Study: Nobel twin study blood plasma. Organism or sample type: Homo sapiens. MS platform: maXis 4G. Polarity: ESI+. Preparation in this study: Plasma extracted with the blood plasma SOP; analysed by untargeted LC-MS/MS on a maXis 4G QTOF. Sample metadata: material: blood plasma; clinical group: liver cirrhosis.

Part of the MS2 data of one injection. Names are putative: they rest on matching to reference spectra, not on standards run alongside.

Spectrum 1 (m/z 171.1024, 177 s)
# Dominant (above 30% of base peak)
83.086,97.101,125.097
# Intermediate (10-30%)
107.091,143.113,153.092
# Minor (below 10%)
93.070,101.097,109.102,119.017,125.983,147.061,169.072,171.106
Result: Composition C9H15O3+; not identified further. Estimated probability 1.00.
Possible structures for C9H14O3 [M+H]+ (probability): 3-butyl-3-methyloxolane-2,5-dione, CCCCC1(C)CC(=O)OC1=O, p=0.06; 4-butyloxane-2,6-dione, CCCCC1CC(=O)OC(=O)C1, p=0.04; other, p=0.90

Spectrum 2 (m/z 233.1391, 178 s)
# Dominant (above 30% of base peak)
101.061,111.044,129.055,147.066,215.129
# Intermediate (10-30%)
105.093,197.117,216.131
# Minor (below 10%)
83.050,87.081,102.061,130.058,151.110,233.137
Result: Fragment formulas: 215.129 C11H19O4+, 197.117 C11H17O3+, 147.066 C6H11O4+, 129.055 C6H9O3+, 111.044 C6H7O2+, 101.061 C5H9O2+. C11H21O5+; most likely C11H20O5 as [M+H]+. No structure assigned. Likely class: Hydroxy acids and derivatives. Estimated probability 0.98.
Possible structures for C11H20O5 [M+H]+ (probability): neopentyl glycol adipate, CC(C)(CO)COC(=O)CCCCC(=O)O, p=0.50; 6-(3-hydroxypentoxy)-6-oxohexanoic acid, CCC(O)CCOC(=O)CCCCC(=O)O, p=0.04; other, p=0.46

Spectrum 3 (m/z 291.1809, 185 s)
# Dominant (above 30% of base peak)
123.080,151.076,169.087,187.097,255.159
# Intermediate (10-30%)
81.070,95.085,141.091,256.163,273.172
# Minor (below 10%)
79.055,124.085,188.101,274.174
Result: Fragments: 255.159 C14H23O4+, 187.097 C9H15O4+, 151.076 C9H11O2+, 123.080 C8H11O+. C14H27O6+; most likely C14H26O6 as [M+H]+. No structure assigned. Estimated probability 0.98.

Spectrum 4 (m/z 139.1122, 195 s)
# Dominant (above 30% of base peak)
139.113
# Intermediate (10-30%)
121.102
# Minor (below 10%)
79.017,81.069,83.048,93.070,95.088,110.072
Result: Peaks explained: 121.102 C9H13+, 93.070 C7H9+, 83.048 C5H7O+. Composition C9H15O+; not identified further. Estimated probability 1.00.

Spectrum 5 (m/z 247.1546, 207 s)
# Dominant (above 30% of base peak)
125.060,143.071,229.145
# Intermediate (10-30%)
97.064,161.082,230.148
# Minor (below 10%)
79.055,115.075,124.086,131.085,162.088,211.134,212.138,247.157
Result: Assigned ions: 229.145 C12H21O4+, 161.082 C7H13O4+, 143.071 C7H11O3+, 125.060 C7H9O2+. C12H23O5+; most likely C12H22O5 as [M+H]+. No structure assigned. Likely class: Hydroxy acids and derivatives. Estimated probability 0.96.
Possible structures for C12H22O5 [M+H]+ (probability): CC(C)(CO)COC(=O)CCCCCC(=O)O (in silico), p=0.15; 7-(5-hydroxypentoxy)-7-oxoheptanoic acid, O=C(O)CCCCCC(=O)OCCCCCO, p=0.14; other, p=0.71

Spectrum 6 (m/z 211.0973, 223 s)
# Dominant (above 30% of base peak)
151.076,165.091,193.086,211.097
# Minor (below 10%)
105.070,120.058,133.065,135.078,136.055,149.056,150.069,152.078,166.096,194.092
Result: Fragments: 193.086 C11H13O3+, 151.076 C9H11O2+. Composition C11H15O4+; not identified further. Likely class: Phenylpropanoic acids. Estimated probability 1.00.

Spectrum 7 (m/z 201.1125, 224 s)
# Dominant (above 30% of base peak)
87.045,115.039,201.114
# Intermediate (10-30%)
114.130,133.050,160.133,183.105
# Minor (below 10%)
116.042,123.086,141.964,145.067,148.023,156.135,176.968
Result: Fragment formulas: 133.050 C5H9O4+, 115.039 C5H7O3+, 87.045 C4H7O2+. Composition C10H17O4+; not identified further. Estimated probability 0.98.

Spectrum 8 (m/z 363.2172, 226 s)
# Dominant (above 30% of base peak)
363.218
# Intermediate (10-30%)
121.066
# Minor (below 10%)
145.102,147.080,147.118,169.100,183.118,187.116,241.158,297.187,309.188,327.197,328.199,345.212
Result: Losses: H4O2 (two waters) to 327.197. Formula C21H30O5, ion [M+H]+. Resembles Hydrocortisone (CC12CCC(=O)C=C1CCC1C2C(O)CC2(C)C1CCC2(O)C(=O)CO) but not peak for peak; possibly an isomer.

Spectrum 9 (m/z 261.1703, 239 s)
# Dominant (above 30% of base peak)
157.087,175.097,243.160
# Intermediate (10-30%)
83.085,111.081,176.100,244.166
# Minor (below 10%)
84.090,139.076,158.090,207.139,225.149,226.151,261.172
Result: C13H25O5+; most likely C13H24O5 as [M+H]+. No structure assigned. Likely class: Hydroxy acids and derivatives. Estimated probability 0.94.
Possible structures for C13H24O5 [M+H]+ (probability): CC(C)(CO)COC(=O)CCCCCCC(=O)O (in silico), p=0.12; 8-(5-hydroxypentoxy)-8-oxooctanoic acid, O=C(O)CCCCCCC(=O)OCCCCCO, p=0.06; other, p=0.82

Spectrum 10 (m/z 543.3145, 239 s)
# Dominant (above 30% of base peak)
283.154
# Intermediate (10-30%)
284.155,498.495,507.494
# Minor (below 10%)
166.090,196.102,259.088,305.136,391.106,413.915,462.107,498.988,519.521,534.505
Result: C26H48NaO10+; most likely C13H24O5 as [2M+Na]+. No structure assigned. Likely class: Hydroxy acids and derivatives. Another ion of the same compound would help confirm this. Estimated probability 0.93.

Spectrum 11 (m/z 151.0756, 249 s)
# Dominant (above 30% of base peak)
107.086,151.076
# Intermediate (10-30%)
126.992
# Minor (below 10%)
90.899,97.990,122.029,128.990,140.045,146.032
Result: C9H11O2+; most likely C9H10O2 as [M+H]+. No structure assigned. Estimated probability 0.98.
Possible structures for C9H10O2 [M+H]+ (probability): 3,5-dimethylbenzoic acid, Cc1cc(C)cc(C(=O)O)c1, p=0.28; bicyclo[4.2.1]non-7-ene-3,4-dione, O=C1CC2C=CC(CC1=O)C2, p=0.06; 3-oxatricyclo[5.2.1.02,6]dec-8-en-5-one, O=C1COC2C3C=CC(C3)C12, p=0.05; 2,4-dimethylbenzoic acid, Cc1ccc(C(=O)O)c(C)c1, p=0.04; Phenethyl formate, O=COCCc1ccccc1, p=0.04; other, p=0.53

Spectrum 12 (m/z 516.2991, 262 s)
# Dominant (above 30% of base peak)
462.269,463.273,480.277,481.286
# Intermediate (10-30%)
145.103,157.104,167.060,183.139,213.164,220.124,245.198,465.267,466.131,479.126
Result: Composition C26H46NO7S+; not identified further. Likely class: Steroids and steroid derivatives. Estimated probability 0.98.

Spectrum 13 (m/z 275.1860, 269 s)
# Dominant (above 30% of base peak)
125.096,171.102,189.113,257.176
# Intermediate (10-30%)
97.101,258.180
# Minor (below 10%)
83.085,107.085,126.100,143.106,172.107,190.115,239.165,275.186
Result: Fragments: 257.176 C14H25O4+, 189.113 C9H17O4+, 125.096 C8H13O+. Composition C14H27O5+; not identified further. Likely class: Hydroxy acids and derivatives. Estimated probability 1.00.

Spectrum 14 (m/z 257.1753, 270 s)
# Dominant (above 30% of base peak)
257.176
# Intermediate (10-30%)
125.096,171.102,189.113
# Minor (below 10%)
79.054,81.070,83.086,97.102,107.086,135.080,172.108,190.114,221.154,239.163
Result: Main product ions: 189.113 C9H17O4+, 171.102 C9H15O3+, 125.096 C8H13O+. Composition C14H25O4+; not identified further. Estimated probability 0.99. May be an in-source fragment of 13.

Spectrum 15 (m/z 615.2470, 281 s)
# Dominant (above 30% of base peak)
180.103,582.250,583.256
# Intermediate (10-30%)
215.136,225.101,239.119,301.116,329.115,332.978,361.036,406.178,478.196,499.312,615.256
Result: No confident match or formula.

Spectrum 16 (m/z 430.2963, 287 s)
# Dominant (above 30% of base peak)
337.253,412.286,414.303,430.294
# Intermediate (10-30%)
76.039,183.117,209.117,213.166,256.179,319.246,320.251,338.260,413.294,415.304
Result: Peaks explained: 412.286 C26H38NO3+, 337.253 C24H33O+. Composition C26H40NO4+; not identified further. Estimated probability 0.93.

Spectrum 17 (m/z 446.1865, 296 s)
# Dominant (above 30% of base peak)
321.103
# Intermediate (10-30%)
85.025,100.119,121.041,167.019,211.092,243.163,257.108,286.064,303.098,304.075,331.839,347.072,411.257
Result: Fragment formulas: 321.103 C14H17N4O3S+, 121.041 C6H5N2O+. C21H28N5O4S+; most likely C21H27N5O4S as [M+H]+. No structure assigned. Likely class: Benzene and substituted derivatives. Estimated probability 1.00.

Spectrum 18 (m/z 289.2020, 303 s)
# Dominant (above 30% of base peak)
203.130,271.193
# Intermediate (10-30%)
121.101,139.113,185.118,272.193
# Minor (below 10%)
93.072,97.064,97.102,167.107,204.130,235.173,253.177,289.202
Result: C15H29O5+; most likely C15H28O5 as [M+H]+. No structure assigned. Estimated probability 0.96.
Possible structures for C15H28O5 [M+H]+ (probability): neopentyl glycol sebacate, CC(C)(CO)COC(=O)CCCCCCCCC(=O)O, p=0.50; 10-(5-hydroxypentoxy)-10-oxodecanoic acid, O=C(O)CCCCCCCCC(=O)OCCCCCO, p=0.04; 10-(4-hydroxypentoxy)-10-oxodecanoic acid, CC(O)CCCOC(=O)CCCCCCCCC(=O)O, p=0.04; other, p=0.42

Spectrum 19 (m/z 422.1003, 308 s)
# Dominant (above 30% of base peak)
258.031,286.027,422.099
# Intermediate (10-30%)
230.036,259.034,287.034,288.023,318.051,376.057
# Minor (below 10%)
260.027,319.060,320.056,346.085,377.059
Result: Fragment formulas: 376.057 C18H15ClNO6+, 287.034 C12H12ClO6+, 286.027 C15H9ClNO3+, 258.031 C14H9ClNO2+. O-Des[2-aminoethyl]-O-carboxymethyl dehydroamlodipine, CCOC(=O)c1c(COCC(=O)O)nc(C)c(C(=O)OC)c1-c1ccccc1Cl or a close isomer (C20H20ClNO7, [M+H]+). Likely class: Benzene and substituted derivatives. Estimated probability 0.93.
Possible structures for C20H20ClNO7 [M+H]+ (probability): O-Des[2-aminoethyl]-O-carboxymethyl dehydroamlodipine, CCOC(=O)c1c(COCC(=O)O)nc(C)c(C(=O)OC)c1-c1ccccc1Cl, p=0.43; other, p=0.57

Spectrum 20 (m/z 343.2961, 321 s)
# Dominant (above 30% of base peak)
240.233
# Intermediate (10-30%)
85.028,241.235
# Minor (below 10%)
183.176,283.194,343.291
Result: Main product ions: 240.233 C15H30NO+, 85.028 C4H5O2+. Composition C19H39N2O3+; not identified further. Likely class: Carboxylic acids and derivatives. Estimated probability 1.00.

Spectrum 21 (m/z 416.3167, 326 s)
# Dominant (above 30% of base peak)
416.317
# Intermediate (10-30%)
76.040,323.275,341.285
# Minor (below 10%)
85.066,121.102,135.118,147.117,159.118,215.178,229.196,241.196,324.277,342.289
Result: Main product ions: 341.285 C24H37O+, 76.040 C2H6NO2+. Composition C26H42NO3+; not identified further. Likely class: Steroids and steroid derivatives. Possibly formed in the source. Estimated probability 1.00.

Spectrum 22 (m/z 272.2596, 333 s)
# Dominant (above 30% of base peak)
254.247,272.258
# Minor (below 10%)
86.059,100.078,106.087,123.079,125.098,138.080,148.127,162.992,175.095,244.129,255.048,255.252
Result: Composition C16H34NO2+; not identified further. Estimated probability 0.95.
Possible structures for C16H33NO2 [M+H]+ (probability): 3-dehydrohexadecasphinganine, CCCCCCCCCCCCCC(=O)C(N)CO, p=0.10; other, p=0.90

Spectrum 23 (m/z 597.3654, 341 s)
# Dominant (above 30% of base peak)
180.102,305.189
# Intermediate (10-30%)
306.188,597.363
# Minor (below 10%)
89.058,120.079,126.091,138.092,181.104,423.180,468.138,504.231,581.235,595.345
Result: Peaks explained: 305.189 C17H25N2O3+, 180.102 C10H14NO2+. Composition C33H49N4O6+; not identified further. Likely class: Tetrapyrroles and derivatives. Estimated probability 0.97.

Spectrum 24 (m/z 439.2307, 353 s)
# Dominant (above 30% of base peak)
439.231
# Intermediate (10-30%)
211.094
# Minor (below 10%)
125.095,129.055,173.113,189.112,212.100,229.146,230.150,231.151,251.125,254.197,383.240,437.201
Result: Peaks explained: 383.240 C19H36NaO6+, 251.125 C12H20NaO4+, 211.094 C9H16NaO4+, 125.095 C6H14NaO+. C21H36NaO8+; most likely C21H36O8 as [M+Na]+. No structure assigned. Estimated probability 0.93.
Possible structures for C21H36O8 [M+Na]+ (probability): 9-[2-(8-carboxyoctanoyloxy)propoxy]-9-oxononanoic acid, CC(COC(=O)CCCCCCCC(=O)O)OC(=O)CCCCCCCC(=O)O, p=0.50; O=C(O)CCCCCCCC(=O)OCCCOC(=O)CCCCCCCC(=O)O (in silico), p=0.03; other, p=0.47

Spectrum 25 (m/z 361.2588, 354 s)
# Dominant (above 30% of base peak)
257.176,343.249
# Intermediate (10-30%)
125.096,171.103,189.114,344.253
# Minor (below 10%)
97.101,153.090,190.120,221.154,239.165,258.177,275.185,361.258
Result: Main product ions: 343.249 C19H35O5+, 257.176 C14H25O4+, 189.114 C9H17O4+, 171.103 C9H15O3+, 125.096 C8H13O+, 97.101 C7H13+. C19H37O6+; most likely C19H36O6 as [M+H]+. No structure assigned. Likely class: Fatty Acyls. Estimated probability 0.97.
Possible structures for C19H36O6 [M+H]+ (probability): CC(C)(CO)COC(=O)CCCCCCCC(=O)OCC(C)(C)CO (in silico), p=0.08; bis(5-hydroxypentyl) nonanedioate, O=C(CCCCCCCC(=O)OCCCCCO)OCCCCCO, p=0.07; other, p=0.85

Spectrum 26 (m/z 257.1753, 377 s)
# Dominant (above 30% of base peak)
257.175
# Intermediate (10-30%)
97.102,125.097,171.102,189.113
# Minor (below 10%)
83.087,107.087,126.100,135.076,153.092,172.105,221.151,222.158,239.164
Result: Fragments: 189.113 C9H17O4+, 171.102 C9H15O3+, 125.097 C8H13O+, 97.102 C7H13+. Composition C14H25O4+; not identified further. Estimated probability 0.99.
Possible structures for C14H24O4 [M+H]+ (probability): 1,7-dioxacyclohexadecane-8,16-dione, O=C1CCCCCCCC(=O)OCCCCCO1, p=0.06; 3,3-dimethyl-1,5-dioxacyclotetradecane-6,14-dione, CC1(C)COC(=O)CCCCCCCC(=O)OC1, p=0.06; other, p=0.88

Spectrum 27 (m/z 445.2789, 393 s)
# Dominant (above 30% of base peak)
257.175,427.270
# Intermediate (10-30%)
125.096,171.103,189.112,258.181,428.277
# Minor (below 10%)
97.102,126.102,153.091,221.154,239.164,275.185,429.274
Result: Fragment formulas: 427.270 C23H39O7+, 257.175 C14H25O4+, 171.103 C9H15O3+. C23H41O8+; most likely C23H40O8 as [M+H]+. No structure assigned. Estimated probability 0.98.
Possible structures for C23H40O8 [M+H]+ (probability): CC(C)(COC(=O)CCCCCCCC(=O)O)COC(=O)CCCCCCCC(=O)O (in silico), p=0.14; O=C(O)CCCCCCCC(=O)OCCCCCOC(=O)CCCCCCCC(=O)O (in silico), p=0.04; other, p=0.82

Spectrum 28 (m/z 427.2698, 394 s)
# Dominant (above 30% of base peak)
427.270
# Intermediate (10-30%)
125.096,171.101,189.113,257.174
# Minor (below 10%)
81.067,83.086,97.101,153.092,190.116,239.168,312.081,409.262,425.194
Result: Composition C23H39O7+; not identified further. Another ion of the same compound would help confirm this. Estimated probability 0.96.

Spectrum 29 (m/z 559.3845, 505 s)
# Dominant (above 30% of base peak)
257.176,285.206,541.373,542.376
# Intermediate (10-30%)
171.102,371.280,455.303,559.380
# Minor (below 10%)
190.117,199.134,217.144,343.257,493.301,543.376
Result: Fragments: 541.373 C30H53O8+, 455.303 C25H43O7+, 371.280 C21H39O5+, 285.206 C16H29O4+, 257.176 C14H25O4+, 171.102 C9H15O3+. Ion C30H55O9+; neutral C30H54O9, RDBE 4; structure open.

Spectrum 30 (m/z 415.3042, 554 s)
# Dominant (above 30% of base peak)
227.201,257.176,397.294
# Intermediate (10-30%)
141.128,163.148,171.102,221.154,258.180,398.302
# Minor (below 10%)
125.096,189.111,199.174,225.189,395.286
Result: Fragment formulas: 397.294 C23H41O5+, 257.176 C14H25O4+, 227.201 C14H27O2+, 171.102 C9H15O3+, 163.148 C12H19+, 141.128 C9H17O+. C23H43O6+; most likely C23H42O6 as [M+H]+. No structure assigned. Likely class: Fatty Acyls. Estimated probability 0.93.
Possible structures for C23H42O6 [M+H]+ (probability): CCCCCCCCC(=O)OCC(C)(C)COC(=O)CCCCCCCC(=O)O (in silico), p=0.15; CC(CC(=O)OCC(C)(C)COC(=O)CC(C)CC(C)(C)C(=O)O)CC(C)(C)C (in silico), p=0.05; other, p=0.80

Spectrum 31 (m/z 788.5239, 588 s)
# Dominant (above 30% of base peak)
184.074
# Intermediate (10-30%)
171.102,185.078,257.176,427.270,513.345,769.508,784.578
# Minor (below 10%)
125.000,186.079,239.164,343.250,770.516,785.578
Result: Peaks explained: 257.176 C14H25O4+, 184.074 C5H15NO4P+, 171.102 C9H15O3+, 125.000 C2H6O4P+. Precursor ion composition C45H75NO8P+; no structure assigned.

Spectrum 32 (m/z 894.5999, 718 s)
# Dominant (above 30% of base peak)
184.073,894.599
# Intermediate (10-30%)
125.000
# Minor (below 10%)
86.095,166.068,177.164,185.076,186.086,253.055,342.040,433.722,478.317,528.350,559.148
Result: Fragments: 184.073 C5H15NO4P+, 125.000 C2H6O4P+. Precursor ion composition C53H85NO8P+; no structure assigned.
